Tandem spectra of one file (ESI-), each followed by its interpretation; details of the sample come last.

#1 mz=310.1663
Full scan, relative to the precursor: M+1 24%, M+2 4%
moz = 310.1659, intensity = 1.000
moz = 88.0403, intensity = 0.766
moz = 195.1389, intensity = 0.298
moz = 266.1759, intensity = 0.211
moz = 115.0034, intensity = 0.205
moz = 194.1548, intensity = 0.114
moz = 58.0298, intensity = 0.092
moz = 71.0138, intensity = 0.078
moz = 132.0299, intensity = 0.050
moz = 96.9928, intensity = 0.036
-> Likely formula C16H25NO5 ([M-H]-, ion C16H24NO5-). Elutes at 716 s. CE 30.
Fragment ions: m/z 58.0298 C2H4NO-; m/z 71.0138 C3H3O2-; m/z 88.0403 C3H6NO2-; m/z 96.9928 C4HO3-; m/z 115.0034 C4H3O4-; m/z 132.0299 C4H6NO4-; m/z 194.1548 C12H20NO-; m/z 195.1389 C12H19O2-; m/z 266.1759 C15H24NO3- loss of CO2; m/z 310.1659 precursor

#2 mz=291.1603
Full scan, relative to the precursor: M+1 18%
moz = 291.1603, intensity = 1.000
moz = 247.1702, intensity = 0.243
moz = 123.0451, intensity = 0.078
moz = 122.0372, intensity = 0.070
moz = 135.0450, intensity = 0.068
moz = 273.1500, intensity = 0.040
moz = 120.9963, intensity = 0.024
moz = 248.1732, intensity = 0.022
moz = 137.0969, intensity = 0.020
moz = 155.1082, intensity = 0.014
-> Likely formula C17H24O4 ([M-H]-, ion C17H23O4-). Elutes at 717 s. CE 30.
Chance of each structure for C17H24O4 [M-H]-: 49% Cc1cc(O)cc2c1OC(C)(CCCC(C)C(=O)O)CC2; 4% CCC(CC1(C)CCc2cc(O)c(C)c(C)c2O1)C(=O)O; 47% none of these
Fragment ions: m/z 122.0372 C7H6O2-•; m/z 123.0451 C7H7O2-; m/z 135.0450 C8H7O2-; m/z 137.0969 C9H13O-; m/z 155.1082 C9H15O2-; m/z 247.1702 C16H23O2- loss of CO2; m/z 273.1500 C17H21O3- loss of H2O; m/z 291.1603 precursor

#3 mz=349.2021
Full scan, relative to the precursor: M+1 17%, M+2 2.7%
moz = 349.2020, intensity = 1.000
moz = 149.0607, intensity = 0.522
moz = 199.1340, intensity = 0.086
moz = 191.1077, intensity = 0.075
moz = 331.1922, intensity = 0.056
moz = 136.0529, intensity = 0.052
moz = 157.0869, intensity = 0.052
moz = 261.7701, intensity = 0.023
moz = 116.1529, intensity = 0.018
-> Likely formula C20H30O5 ([M-H]-, ion C20H29O5-). Elutes at 719 s. CE 30.
Chance of each structure for C20H30O5 [M-H]-: 11% Cc1c(O)cc2c(c1C)OC(C)(C(O)CCC(C)CCC(=O)O)CC2 (in silico); 89% none of these
Fragment ions: m/z 149.0607 C9H9O2-; m/z 157.0869 C8H13O3-; m/z 191.1077 C12H15O2-; m/z 199.1340 C11H19O3-; m/z 331.1922 C20H27O4- loss of H2O; m/z 349.2020 precursor

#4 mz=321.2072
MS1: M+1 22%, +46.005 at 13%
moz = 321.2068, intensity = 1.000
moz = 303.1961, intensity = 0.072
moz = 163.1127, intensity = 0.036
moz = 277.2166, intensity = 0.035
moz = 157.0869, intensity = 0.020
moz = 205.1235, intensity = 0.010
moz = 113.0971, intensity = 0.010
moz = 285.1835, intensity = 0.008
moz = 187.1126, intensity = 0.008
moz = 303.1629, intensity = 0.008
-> Ion formula C19H29O4-; adduct and structure open. Elutes at 720 s. CE 30.
Fragment ions: m/z 113.0971 C7H13O-; m/z 157.0869 C8H13O3-; m/z 163.1127 C11H15O-; m/z 187.1126 C13H15O-; m/z 205.1235 C13H17O2-; m/z 277.2166 C18H29O2- loss of CO2; m/z 303.1961 C19H27O3- loss of H2O; m/z 321.2068 precursor

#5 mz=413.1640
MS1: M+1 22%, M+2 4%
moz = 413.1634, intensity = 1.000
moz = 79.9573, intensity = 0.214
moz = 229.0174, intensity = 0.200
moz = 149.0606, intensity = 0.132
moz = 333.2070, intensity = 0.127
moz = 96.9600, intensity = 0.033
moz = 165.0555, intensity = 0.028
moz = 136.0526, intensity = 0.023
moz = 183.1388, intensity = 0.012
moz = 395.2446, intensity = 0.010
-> Likely formula C20H30O7S ([M-H]-, ion C20H29O7S-). Elutes at 720 s. CE 30.
Fragment ions: m/z 96.9600 HO4S-; m/z 136.0526 C8H8O2-•; m/z 149.0606 C9H9O2-; m/z 165.0555 C9H9O3-; m/z 183.1388 C11H19O2-; m/z 229.0174 C9H9O5S-; m/z 333.2070 C20H29O4- loss of SO3; m/z 413.1634 precursor

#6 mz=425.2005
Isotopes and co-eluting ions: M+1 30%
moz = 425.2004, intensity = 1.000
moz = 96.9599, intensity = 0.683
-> Likely formula C22H34O6S ([M-H]-, ion C22H33O6S-). Elutes at 721 s. CE 30.
Fragment ions: m/z 96.9599 HO4S-; m/z 425.2004 precursor

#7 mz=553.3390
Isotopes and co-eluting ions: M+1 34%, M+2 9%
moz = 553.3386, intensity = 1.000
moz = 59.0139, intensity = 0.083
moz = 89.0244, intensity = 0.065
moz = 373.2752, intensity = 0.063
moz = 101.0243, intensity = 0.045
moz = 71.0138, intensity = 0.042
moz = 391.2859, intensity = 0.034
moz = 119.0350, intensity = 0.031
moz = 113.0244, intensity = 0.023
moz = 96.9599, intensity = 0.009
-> Ion formula C30H49O9-; adduct and structure open. Elutes at 724 s. CE 30.
Fragment ions: m/z 59.0139 C2H3O2-; m/z 71.0138 C3H3O2-; m/z 89.0244 C3H5O3-; m/z 101.0243 C4H5O3-; m/z 113.0244 C5H5O3-; m/z 119.0350 C4H7O4-; m/z 373.2752 C24H37O3-; m/z 391.2859 C24H39O4-; m/z 553.3386 precursor

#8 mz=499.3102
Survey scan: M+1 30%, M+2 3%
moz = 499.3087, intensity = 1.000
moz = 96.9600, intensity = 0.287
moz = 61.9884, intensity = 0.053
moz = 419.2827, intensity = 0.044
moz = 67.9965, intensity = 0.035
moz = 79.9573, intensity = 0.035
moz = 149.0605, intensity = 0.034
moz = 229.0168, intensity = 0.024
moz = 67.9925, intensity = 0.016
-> Ion formula C27H47O6S-; adduct and structure open. Likely class: Steroids and steroid derivatives. Elutes at 725 s. CE 30.
Fragment ions: m/z 96.9600 HO4S-; m/z 149.0605 C9H9O2-; m/z 229.0168 C9H9O5S-; m/z 419.2827 C22H43O5S- loss of C5H4O; m/z 499.3087 precursor

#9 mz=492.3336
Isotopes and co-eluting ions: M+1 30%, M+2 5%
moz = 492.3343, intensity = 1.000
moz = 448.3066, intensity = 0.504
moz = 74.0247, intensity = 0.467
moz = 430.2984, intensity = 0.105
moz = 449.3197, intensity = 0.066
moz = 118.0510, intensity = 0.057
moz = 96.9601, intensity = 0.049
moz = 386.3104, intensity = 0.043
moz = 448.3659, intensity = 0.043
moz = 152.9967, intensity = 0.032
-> Likely formula C28H47NO6 ([M-H]-, ion C28H46NO6-). Elutes at 729 s. CE 30.
Chance of each structure for C28H47NO6 [M-H]-: 11% Thr-UDCA, CC(O)C(NC(=O)CCC(C)C1CCC2C3C(O)CC4CC(O)CCC4(C)C3CCC12C)C(=O)O; 3% Thr-HDCA, CC(O)C(NC(=O)CCC(C)C1CCC2C3CC(O)C4CC(O)CCC4(C)C3CCC12C)C(=O)O (in silico); 86% none of these
Fragment ions: m/z 74.0247 C2H4NO2-; m/z 118.0510 C4H8NO3-; m/z 448.3066 C26H42NO5- loss of C2H4O; m/z 492.3343 precursor

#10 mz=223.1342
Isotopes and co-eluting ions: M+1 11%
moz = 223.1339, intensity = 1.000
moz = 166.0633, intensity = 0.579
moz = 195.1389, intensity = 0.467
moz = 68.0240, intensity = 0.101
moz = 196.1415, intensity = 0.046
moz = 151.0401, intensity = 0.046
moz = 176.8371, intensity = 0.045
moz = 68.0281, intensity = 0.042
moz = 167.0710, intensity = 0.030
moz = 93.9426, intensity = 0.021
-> Likely formula C13H20O3 ([M-H]-, ion C13H19O3-). Elutes at 729 s. CE 30.
Fragment ions: m/z 151.0401 C8H7O3- loss of C5H12; m/z 166.0633 C9H10O3-•; m/z 167.0710 C9H11O3- loss of C4H8; m/z 195.1389 C12H19O2- loss of CO; m/z 223.1339 precursor

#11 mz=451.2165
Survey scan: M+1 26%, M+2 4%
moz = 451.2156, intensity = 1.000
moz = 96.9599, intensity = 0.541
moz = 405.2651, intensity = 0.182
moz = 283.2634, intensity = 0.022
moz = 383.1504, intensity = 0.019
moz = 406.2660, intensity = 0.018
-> Likely formula C24H36O6S ([M-H]-, ion C24H35O6S-). Elutes at 729 s. CE 30.
Fragment ions: m/z 96.9599 HO4S-; m/z 451.2156 precursor

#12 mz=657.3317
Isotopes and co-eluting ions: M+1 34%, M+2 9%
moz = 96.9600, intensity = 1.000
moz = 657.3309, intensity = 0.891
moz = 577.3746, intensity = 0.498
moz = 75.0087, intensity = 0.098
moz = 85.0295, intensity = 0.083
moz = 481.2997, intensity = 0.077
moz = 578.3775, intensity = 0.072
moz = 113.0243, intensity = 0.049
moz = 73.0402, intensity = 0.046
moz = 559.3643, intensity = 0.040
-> Likely formula C33H54O11S ([M-H]-, ion C33H53O11S-). Elutes at 732 s. CE 30.
Chance of each structure for C33H54O11S [M-H]-: 13% CC(C)CCCC(C)C1CCC2C3CC(OS(=O)(=O)O)C4CC(OC5OC(C(=O)O)C(O)C(O)C5O)CCC4(C)C3=CCC12C (in silico); 11% CC(C)C(CCC(C)C1CCC2C3CC=C4CC(OS(=O)(=O)O)CCC4(C)C3CCC12C)OC1OC(C(=O)O)C(O)C(O)C1O; 76% none of these
Fragment ions: m/z 75.0087 C2H3O3-; m/z 85.0295 C4H5O2-; m/z 96.9600 HO4S-; m/z 113.0243 C5H5O3-; m/z 481.2997 C27H45O5S-; m/z 559.3643 C33H51O7- loss of H2O4S; m/z 577.3746 C33H53O8- loss of SO3; m/z 657.3309 precursor

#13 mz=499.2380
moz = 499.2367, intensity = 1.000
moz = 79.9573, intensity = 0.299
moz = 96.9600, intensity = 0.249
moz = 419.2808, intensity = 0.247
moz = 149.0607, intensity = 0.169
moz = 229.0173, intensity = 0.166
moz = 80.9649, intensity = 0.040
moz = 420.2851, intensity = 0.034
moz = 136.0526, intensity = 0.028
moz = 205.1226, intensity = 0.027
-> Ion formula C25H39O8S-; adduct and structure open. Elutes at 737 s. CE 30.
Fragment ions: m/z 80.9649 HO3S-; m/z 96.9600 HO4S-; m/z 149.0607 C9H9O2-; m/z 205.1226 C13H17O2-; m/z 229.0173 C9H9O5S-; m/z 419.2808 C25H39O5- loss of SO3; m/z 499.2367 precursor

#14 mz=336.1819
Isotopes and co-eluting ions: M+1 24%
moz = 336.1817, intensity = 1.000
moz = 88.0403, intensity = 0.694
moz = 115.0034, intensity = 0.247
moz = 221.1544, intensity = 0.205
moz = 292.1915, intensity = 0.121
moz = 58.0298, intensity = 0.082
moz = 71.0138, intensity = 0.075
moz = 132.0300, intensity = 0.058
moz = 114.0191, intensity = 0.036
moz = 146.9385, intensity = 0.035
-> Likely formula C18H27NO5 ([M-H]-, ion C18H26NO5-). Elutes at 741 s. CE 30.
Fragment ions: m/z 58.0298 C2H4NO-; m/z 71.0138 C3H3O2-; m/z 88.0403 C3H6NO2-; m/z 114.0191 C4H4NO3-; m/z 115.0034 C4H3O4-; m/z 132.0300 C4H6NO4-; m/z 221.1544 C14H21O2-; m/z 292.1915 C17H26NO3- loss of CO2; m/z 336.1817 precursor

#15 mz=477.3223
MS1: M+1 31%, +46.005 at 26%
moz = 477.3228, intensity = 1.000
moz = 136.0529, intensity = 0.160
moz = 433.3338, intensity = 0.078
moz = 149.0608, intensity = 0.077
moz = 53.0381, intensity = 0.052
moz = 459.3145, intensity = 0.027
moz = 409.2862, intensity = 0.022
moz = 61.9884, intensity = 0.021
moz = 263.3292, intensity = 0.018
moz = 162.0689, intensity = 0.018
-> Ion formula C28H45O6-; adduct and structure open. Elutes at 743 s. CE 30.
Fragment ions: m/z 136.0529 C8H8O2-•; m/z 149.0608 C9H9O2-; m/z 162.0689 C10H10O2-•; m/z 477.3228 precursor

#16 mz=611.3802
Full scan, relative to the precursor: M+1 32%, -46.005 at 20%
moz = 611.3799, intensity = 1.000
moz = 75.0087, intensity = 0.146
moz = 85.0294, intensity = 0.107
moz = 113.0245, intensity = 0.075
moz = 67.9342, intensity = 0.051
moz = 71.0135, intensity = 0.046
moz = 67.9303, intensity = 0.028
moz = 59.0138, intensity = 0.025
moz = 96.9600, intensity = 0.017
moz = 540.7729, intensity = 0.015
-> Best ion formula, uncertain: C33H55O10-. Elutes at 748 s. CE 30.
Fragment ions: m/z 59.0138 C2H3O2-; m/z 71.0135 C3H3O2-; m/z 75.0087 C2H3O3-; m/z 85.0294 C4H5O2-; m/z 113.0245 C5H5O3-; m/z 611.3799 precursor

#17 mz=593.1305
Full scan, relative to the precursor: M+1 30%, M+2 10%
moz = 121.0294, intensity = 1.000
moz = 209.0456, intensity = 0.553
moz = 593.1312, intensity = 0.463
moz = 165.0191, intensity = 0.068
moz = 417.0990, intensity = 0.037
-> Likely formula C30H26O13 ([M-H]-, ion C30H25O13-). Elutes at 750 s. CE 30.
Chance of each structure for C30H26O13 [M-H]-: 29% O=C(O)c1ccc(C(=O)OCCOC(=O)c2ccc(C(=O)OCCOC(=O)c3ccc(C(=O)OCCO)cc3)cc2)cc1; 71% none of these
Fragment ions: m/z 121.0294 C7H5O2-; m/z 165.0191 C8H5O4-; m/z 209.0456 C10H9O5-; m/z 593.1312 precursor

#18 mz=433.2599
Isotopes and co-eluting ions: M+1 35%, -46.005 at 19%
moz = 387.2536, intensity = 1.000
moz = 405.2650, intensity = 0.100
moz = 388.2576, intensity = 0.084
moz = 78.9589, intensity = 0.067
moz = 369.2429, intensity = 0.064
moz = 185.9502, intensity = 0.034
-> Ion formula C25H37O6-; adduct and structure open. Elutes at 751 s. CE 30.
Fragment ions: m/z 369.2429 C24H33O3- loss of CH2O2 + H2O; m/z 387.2536 C24H35O4- loss of CH2O2; m/z 405.2650 C24H37O5- loss of CO

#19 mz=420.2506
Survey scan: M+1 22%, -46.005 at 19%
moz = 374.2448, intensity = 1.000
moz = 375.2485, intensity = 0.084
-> Ion formula C22H34N3O5-; adduct and structure open. Likely class: Benzene and substituted derivatives. Elutes at 758 s. CE 30.
Fragment ions: m/z 374.2448 C21H32N3O3- loss of CH2O2

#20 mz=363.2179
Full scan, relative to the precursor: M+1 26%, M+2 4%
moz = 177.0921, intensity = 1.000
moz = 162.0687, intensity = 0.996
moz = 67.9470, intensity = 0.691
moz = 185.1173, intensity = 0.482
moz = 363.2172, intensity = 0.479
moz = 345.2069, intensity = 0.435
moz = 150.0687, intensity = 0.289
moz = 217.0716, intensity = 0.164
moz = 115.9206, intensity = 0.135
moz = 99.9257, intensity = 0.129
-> Ion formula C21H31O5-; adduct and structure open. Elutes at 766 s. CE 30.
Fragment ions: m/z 150.0687 C9H10O2-•; m/z 162.0687 C10H10O2-•; m/z 177.0921 C11H13O2-; m/z 185.1173 C10H17O3-; m/z 345.2069 C21H29O4- loss of H2O; m/z 363.2172 precursor

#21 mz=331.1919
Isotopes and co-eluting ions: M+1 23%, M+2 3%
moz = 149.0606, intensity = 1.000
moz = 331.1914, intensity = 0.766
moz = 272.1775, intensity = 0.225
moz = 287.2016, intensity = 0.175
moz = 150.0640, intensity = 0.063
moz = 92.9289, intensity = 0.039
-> Likely formula C20H28O4 ([M-H]-, ion C20H27O4-). Elutes at 767 s. CE 30.
Chance of each structure for C20H28O4 [M-H]-: 39% 7'-carboxy-gamma-tocotrienol, CC(=CCCC1(C)CCc2cc(O)c(C)c(C)c2O1)CCC(=O)O; 20% CCOC(=O)C(C)=CCCC1(C)CCc2cc(O)c(C)c(C)c2O1; 4% CC(C)=CCc1c(O)c(C)c(C)c2c1CCC(C)(CCC(=O)O)O2; 37% none of these
Fragment ions: m/z 149.0606 C9H9O2-; m/z 272.1775 C18H24O2-•; m/z 287.2016 C19H27O2- loss of CO2; m/z 331.1914 precursor

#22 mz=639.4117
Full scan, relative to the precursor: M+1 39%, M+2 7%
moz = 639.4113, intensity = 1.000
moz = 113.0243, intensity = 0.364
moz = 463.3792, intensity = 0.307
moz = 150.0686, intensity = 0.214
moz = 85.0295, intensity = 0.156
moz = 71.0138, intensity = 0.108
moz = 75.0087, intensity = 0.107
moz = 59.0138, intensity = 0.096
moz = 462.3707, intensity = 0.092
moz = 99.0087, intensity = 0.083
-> Ion formula C35H59O10-; adduct and structure open. Elutes at 771 s. CE 30.
Fragment ions: m/z 59.0138 C2H3O2-; m/z 71.0138 C3H3O2-; m/z 75.0087 C2H3O3-; m/z 85.0295 C4H5O2-; m/z 99.0087 C4H3O3-; m/z 113.0243 C5H5O3-; m/z 150.0686 C9H10O2-•; m/z 462.3707 C29H50O4-•; m/z 463.3792 C29H51O4-; m/z 639.4113 precursor

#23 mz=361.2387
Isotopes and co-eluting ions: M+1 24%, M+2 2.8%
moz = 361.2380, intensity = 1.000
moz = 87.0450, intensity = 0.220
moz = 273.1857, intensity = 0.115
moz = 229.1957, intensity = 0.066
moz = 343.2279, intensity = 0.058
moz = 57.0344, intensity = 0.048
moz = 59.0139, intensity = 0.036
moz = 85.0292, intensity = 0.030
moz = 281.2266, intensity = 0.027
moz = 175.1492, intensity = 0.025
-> Level 3: C22H34O4 | [M-H]- | FA 22:5;O2 or isomer. Elutes at 773 s. CE 30.
Fragment ions: m/z 57.0344 C3H5O-; m/z 59.0139 C2H3O2-; m/z 85.0292 C4H5O2-; m/z 87.0450 C4H7O2-; m/z 175.1492 C13H19-; m/z 229.1957 C17H25-; m/z 273.1857 C18H25O2- loss of C4H8O2; m/z 281.2266 C21H29- loss of CH4O4; m/z 343.2279 C22H31O3- loss of H2O; m/z 361.2380 precursor

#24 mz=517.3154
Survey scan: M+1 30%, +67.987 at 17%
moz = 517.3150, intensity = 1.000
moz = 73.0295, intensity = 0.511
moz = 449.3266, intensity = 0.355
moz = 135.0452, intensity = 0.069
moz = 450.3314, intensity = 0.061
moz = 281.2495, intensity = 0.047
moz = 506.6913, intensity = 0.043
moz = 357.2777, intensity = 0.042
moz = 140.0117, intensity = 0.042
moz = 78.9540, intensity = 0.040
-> Ion formula C28H46NaO7-; adduct and structure open. Another ion of the same compound would help confirm this. Elutes at 775 s. CE 30.
Fragment ions: m/z 73.0295 C3H5O2-; m/z 135.0452 C8H7O2-; m/z 357.2777 C22H38NaO2-; m/z 449.3266 C27H45O5- loss of CHNaO2; m/z 517.3150 precursor

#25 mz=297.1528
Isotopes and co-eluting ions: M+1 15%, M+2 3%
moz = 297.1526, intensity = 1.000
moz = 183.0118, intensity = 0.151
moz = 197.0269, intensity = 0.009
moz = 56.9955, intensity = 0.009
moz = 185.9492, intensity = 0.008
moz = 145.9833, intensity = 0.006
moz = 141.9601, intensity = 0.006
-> Likely formula C16H26O3S ([M-H]-, ion C16H25O3S-). Likely class: Benzene and substituted derivatives. Elutes at 793 s. CE 30.
Chance of each structure for C16H26O3S [M-H]-: 10% 4-decan-5-ylbenzenesulfonic acid, CCCCCC(CCCC)c1ccc(S(=O)(=O)O)cc1; 90% none of these
Fragment ions: m/z 183.0118 C8H7O3S-; m/z 197.0269 C9H9O3S-; m/z 297.1526 precursor

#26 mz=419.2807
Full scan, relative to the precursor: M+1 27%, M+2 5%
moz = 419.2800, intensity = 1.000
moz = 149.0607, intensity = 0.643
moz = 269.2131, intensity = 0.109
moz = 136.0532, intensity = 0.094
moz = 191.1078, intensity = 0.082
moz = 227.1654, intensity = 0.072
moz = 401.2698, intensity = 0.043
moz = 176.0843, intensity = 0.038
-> Likely formula C25H40O5 ([M-H]-, ion C25H39O5-). Likely class: Prenol lipids. Elutes at 795 s. CE 30.
Fragment ions: m/z 136.0532 C8H8O2-•; m/z 149.0607 C9H9O2-; m/z 191.1078 C12H15O2-; m/z 227.1654 C13H23O3-; m/z 401.2698 C25H37O4- loss of H2O; m/z 419.2800 precursor

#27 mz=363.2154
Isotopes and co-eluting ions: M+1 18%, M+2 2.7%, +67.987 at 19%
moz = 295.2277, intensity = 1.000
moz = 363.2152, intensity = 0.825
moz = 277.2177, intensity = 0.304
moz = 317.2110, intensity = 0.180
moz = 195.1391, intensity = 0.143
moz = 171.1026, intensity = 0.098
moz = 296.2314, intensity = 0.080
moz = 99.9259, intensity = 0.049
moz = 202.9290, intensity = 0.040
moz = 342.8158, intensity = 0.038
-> Ion formula C19H32NaO5-; adduct and structure open. Another ion of the same compound would help confirm this. Elutes at 802 s. CE 30.
Fragment ions: m/z 171.1026 C9H15O3-; m/z 195.1391 C12H19O2-; m/z 277.2177 C18H29O2- loss of CH3NaO3; m/z 295.2277 C18H31O3- loss of CHNaO2; m/z 363.2152 precursor

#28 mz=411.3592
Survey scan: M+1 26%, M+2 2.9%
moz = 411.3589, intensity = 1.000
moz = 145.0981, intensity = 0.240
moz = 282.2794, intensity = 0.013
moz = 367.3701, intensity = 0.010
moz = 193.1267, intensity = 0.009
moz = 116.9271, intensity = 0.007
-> Likely formula C24H48N2O3 ([M-H]-, ion C24H47N2O3-). Elutes at 804 s. CE 30.
Chance of each structure for C24H48N2O3 [M-H]-: 22% 2-amino-6-(octadecanoylamino)hexanoic acid, CCCCCCCCCCCCCCCCCC(=O)NCCCCC(N)C(=O)O; 5% Lys-C18:0, CCCCCCCCCCCCCCCCCC(=O)NC(CCCCN)C(=O)O; 73% none of these
Fragment ions: m/z 145.0981 C6H13N2O2-; m/z 282.2794 C18H36NO-; m/z 367.3701 C23H47N2O- loss of CO2; m/z 411.3589 precursor

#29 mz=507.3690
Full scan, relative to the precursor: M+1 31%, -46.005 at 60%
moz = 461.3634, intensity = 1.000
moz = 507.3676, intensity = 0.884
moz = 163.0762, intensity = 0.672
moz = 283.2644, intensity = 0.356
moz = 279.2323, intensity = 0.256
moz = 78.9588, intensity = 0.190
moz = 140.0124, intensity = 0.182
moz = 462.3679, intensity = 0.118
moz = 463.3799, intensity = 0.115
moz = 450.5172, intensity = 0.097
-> Ion formula C30H51O6-; adduct and structure open. Elutes at 853 s. CE 30.
Fragment ions: m/z 140.0124 C6H4O4-•; m/z 163.0762 C10H11O2-; m/z 279.2323 C18H31O2-; m/z 283.2644 C18H35O2-; m/z 461.3634 C29H49O4- loss of CH2O2; m/z 463.3799 C29H51O4- loss of CO2; m/z 507.3676 precursor

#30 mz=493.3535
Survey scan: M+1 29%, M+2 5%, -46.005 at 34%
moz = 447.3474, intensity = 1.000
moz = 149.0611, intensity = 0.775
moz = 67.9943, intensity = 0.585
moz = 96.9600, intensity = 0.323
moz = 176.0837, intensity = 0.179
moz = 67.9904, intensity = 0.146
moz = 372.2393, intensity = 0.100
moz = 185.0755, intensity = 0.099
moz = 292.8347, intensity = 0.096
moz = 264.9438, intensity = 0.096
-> Ion formula C29H49O6-; adduct and structure open. Elutes at 857 s. CE 30.
Fragment ions: m/z 67.9904 C3O2-•; m/z 149.0611 C9H9O2-; m/z 176.0837 C11H12O2-•; m/z 447.3474 C28H47O4- loss of CH2O2

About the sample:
Mass spectrometer: Thermo Scientific Q Exactive Plus
